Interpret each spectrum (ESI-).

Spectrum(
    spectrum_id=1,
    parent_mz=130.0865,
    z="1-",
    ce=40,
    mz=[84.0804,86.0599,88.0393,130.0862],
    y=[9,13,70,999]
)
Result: The ion is C6H12NO2-. Class: Carboxylic acids and derivatives. (p = 1.00). RT = 5.7 min.
Assigned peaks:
- 84.0804: C5H10N- (loss of CH2O2)
- 86.0599: C4H8NO- (loss of C2H4O)
- 88.0393: C3H6NO2- (loss of C3H6)
- 130.0862: C6H12NO2- (precursor)

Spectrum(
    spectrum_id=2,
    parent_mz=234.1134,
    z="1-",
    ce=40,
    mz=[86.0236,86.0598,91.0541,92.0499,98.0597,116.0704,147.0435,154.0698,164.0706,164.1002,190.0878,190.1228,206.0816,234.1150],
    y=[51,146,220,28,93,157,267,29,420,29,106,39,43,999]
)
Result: No annotation. RT = 5.6 min

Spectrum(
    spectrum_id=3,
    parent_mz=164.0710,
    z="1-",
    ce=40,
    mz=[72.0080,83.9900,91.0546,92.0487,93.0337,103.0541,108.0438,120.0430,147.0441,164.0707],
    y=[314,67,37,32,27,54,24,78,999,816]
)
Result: The ion is C9H10NO2-. (p = 1.00). RT = 5.7 min.
Assigned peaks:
- 72.0080: C2H2NO2- (loss of C7H8)
- 103.0541: C8H7- (loss of CH3NO2)
- 147.0441: C9H7O2- (loss of NH3)
- 164.0707: C9H10NO2- (precursor)

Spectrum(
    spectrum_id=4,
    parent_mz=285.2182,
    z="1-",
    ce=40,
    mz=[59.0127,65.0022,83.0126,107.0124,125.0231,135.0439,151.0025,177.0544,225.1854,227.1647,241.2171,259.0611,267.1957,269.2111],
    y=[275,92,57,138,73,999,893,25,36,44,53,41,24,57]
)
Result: No confident match or formula. RT = 5.7 min

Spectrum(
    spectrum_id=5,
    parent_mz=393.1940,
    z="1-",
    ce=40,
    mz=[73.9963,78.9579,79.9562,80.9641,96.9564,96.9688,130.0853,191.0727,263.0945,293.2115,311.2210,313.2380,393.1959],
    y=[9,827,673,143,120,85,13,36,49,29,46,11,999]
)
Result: No confident match or formula. RT = 5.6 min

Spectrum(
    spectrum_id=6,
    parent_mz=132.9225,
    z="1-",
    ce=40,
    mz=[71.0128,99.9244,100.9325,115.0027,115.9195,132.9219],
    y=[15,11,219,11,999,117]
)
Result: Unknown. RT = 5.7 min

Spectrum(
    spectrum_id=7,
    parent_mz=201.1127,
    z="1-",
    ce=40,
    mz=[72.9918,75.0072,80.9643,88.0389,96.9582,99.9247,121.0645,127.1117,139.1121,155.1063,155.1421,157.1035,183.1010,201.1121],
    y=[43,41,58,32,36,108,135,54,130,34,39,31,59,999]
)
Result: The ion is C10H17O4-. (p = 0.94). RT = 5.7 min.
Assigned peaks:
- 72.9918: C2HO3-
- 75.0072: C2H3O3-
- 121.0645: C8H9O- (loss of C2H8O3)
- 127.1117: C8H15O- (loss of C2H2O3)
- 139.1121: C9H15O- (loss of CH2O3)
- 155.1063: C9H15O2- (loss of CH2O2)
- 183.1010: C10H15O3- (loss of H2O)
- 201.1121: C10H17O4- (precursor)

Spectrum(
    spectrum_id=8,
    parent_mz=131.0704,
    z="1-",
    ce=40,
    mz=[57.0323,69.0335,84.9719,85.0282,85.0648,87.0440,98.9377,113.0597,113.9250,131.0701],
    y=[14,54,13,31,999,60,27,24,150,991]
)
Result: The ion is C6H11O3-. Class: Fatty Acyls. (p = 1.00). RT = 5.7 min.
Assigned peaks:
- 69.0335: C4H5O- (loss of C2H6O2)
- 85.0648: C5H9O- (loss of CH2O2)
- 87.0440: C4H7O2- (loss of C2H4O)
- 131.0701: C6H11O3- (precursor)

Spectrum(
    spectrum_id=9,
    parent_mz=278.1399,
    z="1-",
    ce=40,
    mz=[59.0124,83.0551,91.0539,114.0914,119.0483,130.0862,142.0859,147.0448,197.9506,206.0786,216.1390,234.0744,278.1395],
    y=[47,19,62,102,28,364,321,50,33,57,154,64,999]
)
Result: The ion is C15H20NO4-. Class: Carboxylic acids and derivatives. (p = 1.00). RT = 5.7 min.
Assigned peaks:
- 59.0124: C2H3O2-
- 91.0539: C7H7-
- 114.0914: C6H12NO-
- 119.0483: C8H7O-
- 130.0862: C6H12NO2-
- 142.0859: C7H12NO2-
- 147.0448: C9H7O2-
- 216.1390: C14H18NO- (loss of CH2O3)
- 234.0744: C12H12NO4- (loss of C3H8)
- 278.1395: C15H20NO4- (precursor)

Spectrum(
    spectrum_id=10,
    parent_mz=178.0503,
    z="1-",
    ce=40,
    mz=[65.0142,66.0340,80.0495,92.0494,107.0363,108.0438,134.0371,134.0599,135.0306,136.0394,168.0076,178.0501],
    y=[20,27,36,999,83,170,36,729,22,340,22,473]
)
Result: C9H8NO3-; most likely C9H9NO3 as [M-H]-. No structure assigned. (p = 0.99). RT = 5.7 min.
Assigned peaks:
- 92.0494: C6H6N- (loss of C3H2O3)
- 108.0438: C6H6NO- (loss of C3H2O2)
- 134.0599: C8H8NO- (loss of CO2)
- 136.0394: C7H6NO2- (loss of C2H2O)
- 178.0501: C9H8NO3- (precursor)
Candidates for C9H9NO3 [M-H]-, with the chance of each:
- N-Acetylanthranilic acid, CC(=O)Nc1ccccc1C(=O)O, p=0.43
- 4-Acetamidobenzoic acid, CC(=O)Nc1ccc(C(=O)O)cc1, p=0.19
- other, p=0.38

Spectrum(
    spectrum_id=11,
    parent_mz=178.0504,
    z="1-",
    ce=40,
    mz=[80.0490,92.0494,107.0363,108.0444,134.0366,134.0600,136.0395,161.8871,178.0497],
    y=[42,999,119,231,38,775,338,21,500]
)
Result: C9H8NO3-; most likely C9H9NO3 as [M-H]-. No structure assigned. (p = 0.98). RT = 5.7 min.
Assigned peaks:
- 80.0490: C5H6N- (loss of C4H2O3)
- 92.0494: C6H6N- (loss of C3H2O3)
- 108.0444: C6H6NO- (loss of C3H2O2)
- 134.0600: C8H8NO- (loss of CO2)
- 136.0395: C7H6NO2- (loss of C2H2O)
- 178.0497: C9H8NO3- (precursor)
Candidates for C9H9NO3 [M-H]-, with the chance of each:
- N-Acetylanthranilic acid, CC(=O)Nc1ccccc1C(=O)O, p=0.43
- 4-Acetamidobenzoic acid, CC(=O)Nc1ccc(C(=O)O)cc1, p=0.19
- other, p=0.38

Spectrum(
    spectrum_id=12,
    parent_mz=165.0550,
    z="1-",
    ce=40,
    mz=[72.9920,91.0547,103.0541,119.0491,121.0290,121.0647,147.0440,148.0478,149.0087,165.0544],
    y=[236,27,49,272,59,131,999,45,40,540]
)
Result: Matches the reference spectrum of 3-phenyllactic acid. Formula C9H10O3, ion [M-H]-, structure O=C(O)C(O)Cc1ccccc1. Could also be Tropic acid (O=C(O)C(CO)c1ccccc1). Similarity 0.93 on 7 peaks. RT = 5.7 min.
Assigned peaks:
- 72.9920: C2HO3- (loss of C7H8)
- 91.0547: C7H7- (loss of C2H2O3)
- 103.0541: C8H7- (loss of CH2O3)
- 119.0491: C8H7O- (loss of CH2O2)
- 147.0440: C9H7O2- (loss of H2O)
- 165.0544: C9H9O3- (precursor)

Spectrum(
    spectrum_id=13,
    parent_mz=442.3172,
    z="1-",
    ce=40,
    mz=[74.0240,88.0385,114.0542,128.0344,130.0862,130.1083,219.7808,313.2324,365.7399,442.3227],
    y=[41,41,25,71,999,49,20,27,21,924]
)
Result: Unassigned. RT = 5.7 min

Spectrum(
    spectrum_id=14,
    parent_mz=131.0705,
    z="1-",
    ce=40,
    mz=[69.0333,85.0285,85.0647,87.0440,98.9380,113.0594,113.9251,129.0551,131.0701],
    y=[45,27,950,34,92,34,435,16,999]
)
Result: The ion is C6H11O3-. Class: Fatty Acyls. (p = 1.00). RT = 5.7 min.
Assigned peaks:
- 69.0333: C4H5O- (loss of C2H6O2)
- 85.0647: C5H9O- (loss of CH2O2)
- 131.0701: C6H11O3- (precursor)

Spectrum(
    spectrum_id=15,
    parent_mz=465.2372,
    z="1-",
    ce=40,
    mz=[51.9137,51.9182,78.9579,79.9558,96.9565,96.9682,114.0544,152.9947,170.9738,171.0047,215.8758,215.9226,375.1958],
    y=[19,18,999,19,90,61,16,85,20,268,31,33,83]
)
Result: Not annotated. RT = 5.7 min

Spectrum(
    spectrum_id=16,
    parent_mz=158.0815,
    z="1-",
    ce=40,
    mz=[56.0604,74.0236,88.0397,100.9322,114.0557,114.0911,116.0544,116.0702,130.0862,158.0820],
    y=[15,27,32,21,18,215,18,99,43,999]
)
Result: The ion is C7H12NO3-. Class: Carboxylic acids and derivatives. (p = 1.00). RT = 5.6 min.
Assigned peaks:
- 74.0236: C2H4NO2- (loss of C5H8O)
- 88.0397: C3H6NO2- (loss of C4H6O)
- 114.0557: C5H8NO2- (loss of C2H4O)
- 114.0911: C6H12NO- (loss of CO2)
- 116.0702: C5H10NO2- (loss of C2H2O)
- 130.0862: C6H12NO2- (loss of CO)
- 158.0820: C7H12NO3- (precursor)

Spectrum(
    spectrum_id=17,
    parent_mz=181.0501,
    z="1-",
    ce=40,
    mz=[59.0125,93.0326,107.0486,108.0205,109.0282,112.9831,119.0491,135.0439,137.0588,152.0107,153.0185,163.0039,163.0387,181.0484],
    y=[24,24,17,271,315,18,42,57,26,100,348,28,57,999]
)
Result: The ion is C9H9O4-. (p = 1.00). RT = 5.7 min.
Assigned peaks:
- 59.0125: C2H3O2-
- 93.0326: C6H5O- (loss of C3H4O3)
- 107.0486: C7H7O- (loss of C2H2O3)
- 109.0282: C6H5O2- (loss of C3H4O2)
- 119.0491: C8H7O- (loss of CH2O3)
- 135.0439: C8H7O2- (loss of CH2O2)
- 137.0588: C8H9O2- (loss of CO2)
- 153.0185: C7H5O4- (loss of C2H4)
- 163.0387: C9H7O3- (loss of H2O)
- 181.0484: C9H9O4- (precursor)

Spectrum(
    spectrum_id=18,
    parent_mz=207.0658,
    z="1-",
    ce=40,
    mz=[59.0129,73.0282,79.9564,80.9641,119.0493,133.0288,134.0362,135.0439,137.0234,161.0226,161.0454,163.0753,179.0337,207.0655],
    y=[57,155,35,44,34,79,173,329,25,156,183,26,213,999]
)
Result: The ion is C11H11O4-. Class: Cinnamic acids and derivatives. (p = 1.00). RT = 5.7 min.
Assigned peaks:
- 59.0129: C2H3O2-
- 73.0282: C3H5O2-
- 119.0493: C8H7O- (loss of C3H4O3)
- 133.0288: C8H5O2- (loss of C3H6O2)
- 135.0439: C8H7O2- (loss of C3H4O2)
- 137.0234: C7H5O3- (loss of C4H6O)
- 161.0226: C9H5O3- (loss of C2H6O)
- 163.0753: C10H11O2- (loss of CO2)
- 179.0337: C9H7O4- (loss of C2H4)
- 207.0655: C11H11O4- (precursor)

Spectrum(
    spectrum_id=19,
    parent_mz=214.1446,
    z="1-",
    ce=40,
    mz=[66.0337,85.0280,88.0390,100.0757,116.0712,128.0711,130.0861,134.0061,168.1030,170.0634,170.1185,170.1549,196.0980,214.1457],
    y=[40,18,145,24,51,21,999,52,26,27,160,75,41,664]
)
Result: No annotation. RT = 5.7 min

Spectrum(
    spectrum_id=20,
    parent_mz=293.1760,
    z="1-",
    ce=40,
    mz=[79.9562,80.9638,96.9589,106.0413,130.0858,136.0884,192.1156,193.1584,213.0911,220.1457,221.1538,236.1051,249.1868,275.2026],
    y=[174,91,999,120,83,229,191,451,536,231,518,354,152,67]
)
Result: No annotation. RT = 5.7 min

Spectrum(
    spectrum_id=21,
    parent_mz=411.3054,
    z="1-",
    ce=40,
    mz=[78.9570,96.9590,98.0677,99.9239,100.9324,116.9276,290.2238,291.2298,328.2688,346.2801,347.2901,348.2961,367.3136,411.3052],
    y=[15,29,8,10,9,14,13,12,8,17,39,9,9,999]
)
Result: No confident match or formula. RT = 5.7 min

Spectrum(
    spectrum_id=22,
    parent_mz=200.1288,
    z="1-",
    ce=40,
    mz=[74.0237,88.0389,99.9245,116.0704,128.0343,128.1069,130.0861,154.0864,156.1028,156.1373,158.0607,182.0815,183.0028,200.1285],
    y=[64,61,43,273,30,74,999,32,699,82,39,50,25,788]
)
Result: C10H18NO3-; most likely C10H19NO3 as [M-H]-. No structure assigned. Class: Carboxylic acids and derivatives. (p = 0.98). RT = 5.7 min.
Assigned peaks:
- 74.0237: C2H4NO2-
- 88.0389: C3H6NO2-
- 116.0704: C5H10NO2- (loss of C5H8O)
- 128.1069: C7H14NO- (loss of C3H4O2)
- 130.0861: C6H12NO2- (loss of C4H6O)
- 156.1028: C8H14NO2- (loss of C2H4O)
- 156.1373: C9H18NO- (loss of CO2)
- 200.1285: C10H18NO3- (precursor)
Candidates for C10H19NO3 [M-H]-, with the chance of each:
- C4:0 N-Acyl Leucine, CCCC(=O)NC(CC(C)C)C(=O)O, p=0.20
- N-butyryl-isoleucine, CCCC(=O)NC(C(=O)O)C(C)CC, p=0.04
- other, p=0.76

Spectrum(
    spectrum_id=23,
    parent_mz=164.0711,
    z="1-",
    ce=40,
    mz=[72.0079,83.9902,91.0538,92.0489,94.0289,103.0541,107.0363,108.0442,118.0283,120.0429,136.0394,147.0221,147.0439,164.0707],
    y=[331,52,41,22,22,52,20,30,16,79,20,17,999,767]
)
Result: The ion is C9H10NO2-. Class: Carboxylic acids and derivatives. (p = 1.00). RT = 5.7 min.
Assigned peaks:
- 72.0079: C2H2NO2- (loss of C7H8)
- 91.0538: C7H7- (loss of C2H3NO2)
- 103.0541: C8H7- (loss of CH3NO2)
- 147.0439: C9H7O2- (loss of NH3)
- 164.0707: C9H10NO2- (precursor)

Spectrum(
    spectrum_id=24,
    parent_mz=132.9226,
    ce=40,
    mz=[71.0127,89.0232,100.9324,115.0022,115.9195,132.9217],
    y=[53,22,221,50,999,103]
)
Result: Unknown. RT = 5.6 min

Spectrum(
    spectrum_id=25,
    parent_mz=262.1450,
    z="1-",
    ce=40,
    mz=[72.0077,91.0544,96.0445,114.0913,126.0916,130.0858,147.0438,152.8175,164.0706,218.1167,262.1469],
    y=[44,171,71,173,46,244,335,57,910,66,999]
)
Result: No annotation. RT = 5.6 min

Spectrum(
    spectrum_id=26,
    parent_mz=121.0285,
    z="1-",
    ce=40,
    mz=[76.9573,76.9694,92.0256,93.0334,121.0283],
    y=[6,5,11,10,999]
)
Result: C7H5O2-; most likely C7H6O2 as [M-H]-. No structure assigned. (p = 0.92). RT = 5.7 min.
Assigned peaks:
- 93.0334: C6H5O- (loss of CO)
- 121.0283: C7H5O2- (precursor)
Candidates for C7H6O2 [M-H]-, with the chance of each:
- 3-Hydroxybenzaldehyde, O=Cc1cccc(O)c1, p=0.21
- 4-hydroxybenzaldehyde, O=Cc1ccc(O)cc1, p=0.08
- 2-Hydroxybenzaldehyde, O=Cc1ccccc1O, p=0.05
- other, p=0.66

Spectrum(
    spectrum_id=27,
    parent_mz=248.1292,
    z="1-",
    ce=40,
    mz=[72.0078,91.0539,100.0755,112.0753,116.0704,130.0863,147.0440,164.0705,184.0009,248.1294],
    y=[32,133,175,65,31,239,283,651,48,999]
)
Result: Level 3: C14H19NO3 | [M-H]- | 2-pentanamido-3-phenylpropanoic acid or isomer | CCCCC(=O)NC(Cc1ccccc1)C(=O)O. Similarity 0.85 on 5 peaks. RT = 5.7 min.
Assigned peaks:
- 91.0539: C7H7-
- 100.0755: C5H10NO-
- 112.0753: C6H10NO-
- 147.0440: C9H7O2-
- 164.0705: C9H10NO2- (loss of C5H8O)
- 248.1294: C14H18NO3- (precursor)

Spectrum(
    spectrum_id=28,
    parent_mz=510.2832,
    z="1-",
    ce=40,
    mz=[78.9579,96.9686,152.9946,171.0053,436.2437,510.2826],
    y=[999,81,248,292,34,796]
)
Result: C23H45NO9P-; most likely C23H46NO9P as [M-H]-. No structure assigned. (p = 0.97). RT = 5.7 min.
Assigned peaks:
- 78.9579: O3P-
- 96.9686: H2O4P-
- 152.9946: C3H6O5P-
- 171.0053: C3H8O6P-
- 510.2826: C23H45NO9P- (precursor)
Candidates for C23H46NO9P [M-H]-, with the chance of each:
- CCCCCCCCCCCCCCCCC(=O)NC(COP(=O)(O)OCC(O)CO)C(=O)O (in silico), p=0.12
- 1-(2-methoxy-6Z-hexadecenyl)-glycero-3-phosphoserine, CCCCCCCCCC=CCCCC(COCC(O)COP(=O)(O)OCC(N)C(=O)O)OC, p=0.05
- other, p=0.83

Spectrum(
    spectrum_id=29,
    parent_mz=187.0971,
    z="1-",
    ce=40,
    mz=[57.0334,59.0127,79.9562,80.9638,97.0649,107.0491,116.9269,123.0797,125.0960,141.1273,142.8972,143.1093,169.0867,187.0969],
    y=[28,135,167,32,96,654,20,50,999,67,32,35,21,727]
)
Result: C9H15O4-; most likely C9H16O4 as [M-H]-. No structure assigned. Class: Fatty Acyls. (p = 0.99). RT = 5.7 min.
Assigned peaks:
- 59.0127: C2H3O2-
- 97.0649: C6H9O- (loss of C3H6O3)
- 107.0491: C7H7O- (loss of C2H8O3)
- 123.0797: C8H11O- (loss of CH2O2 + H2O)
- 125.0960: C8H13O- (loss of CH2O3)
- 187.0969: C9H15O4- (precursor)
Candidates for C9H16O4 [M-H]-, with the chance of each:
- Azelaic acid, O=C(O)CCCCCCCC(=O)O, p=0.37
- 3-ethylheptanedioic acid, CCC(CCCC(=O)O)CC(=O)O, p=0.12
- 3,4-dimethylheptanedioic acid, CC(CCC(=O)O)C(C)CC(=O)O, p=0.10
- other, p=0.41

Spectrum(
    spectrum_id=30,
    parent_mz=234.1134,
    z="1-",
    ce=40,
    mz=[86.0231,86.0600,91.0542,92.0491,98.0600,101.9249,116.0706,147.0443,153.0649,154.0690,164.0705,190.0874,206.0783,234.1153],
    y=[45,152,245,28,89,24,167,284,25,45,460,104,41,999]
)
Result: No confident match or formula. RT = 5.7 min

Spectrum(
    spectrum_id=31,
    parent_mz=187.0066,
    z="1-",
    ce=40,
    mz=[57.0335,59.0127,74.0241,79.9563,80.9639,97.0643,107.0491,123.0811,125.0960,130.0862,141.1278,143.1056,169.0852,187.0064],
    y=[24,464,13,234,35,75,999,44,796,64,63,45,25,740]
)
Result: C7H7O4S-; most likely C7H8O4S as [M-H]-. No structure assigned. Class: Organic sulfuric acids and derivatives. (p = 0.99). RT = 5.7 min.
Assigned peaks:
- 59.0127: C2H3O2-
- 107.0491: C7H7O- (loss of SO3)
- 187.0064: C7H7O4S- (precursor)
Candidates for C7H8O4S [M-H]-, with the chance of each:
- o-cresol sulfate, Cc1ccccc1OS(=O)(=O)O, p=0.10
- p-Cresol sulfate, Cc1ccc(OS(=O)(=O)O)cc1, p=0.09
- (3-methylphenyl) hydrogen sulfate, Cc1cccc(OS(=O)(=O)O)c1, p=0.04
- other, p=0.77

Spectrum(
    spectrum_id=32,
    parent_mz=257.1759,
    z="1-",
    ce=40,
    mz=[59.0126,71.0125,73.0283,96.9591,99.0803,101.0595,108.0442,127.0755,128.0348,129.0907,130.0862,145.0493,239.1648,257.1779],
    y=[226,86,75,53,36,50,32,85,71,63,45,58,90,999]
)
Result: Unassigned. RT = 5.6 min

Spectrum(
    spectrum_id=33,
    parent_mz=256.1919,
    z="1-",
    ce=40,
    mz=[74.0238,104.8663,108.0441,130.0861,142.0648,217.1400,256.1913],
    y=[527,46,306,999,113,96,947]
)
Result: C14H26NO3-; most likely C14H27NO3 as [M-H]-. No structure assigned. (p = 0.98). RT = 5.7 min.
Assigned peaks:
- 74.0238: C2H4NO2-
- 108.0441: C6H6NO-
- 130.0861: C6H12NO2-
- 256.1913: C14H26NO3- (precursor)
Candidates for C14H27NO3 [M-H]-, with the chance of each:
- Leu-C8:0, CCCCCCCC(=O)NC(CC(C)C)C(=O)O, p=0.13
- other, p=0.87
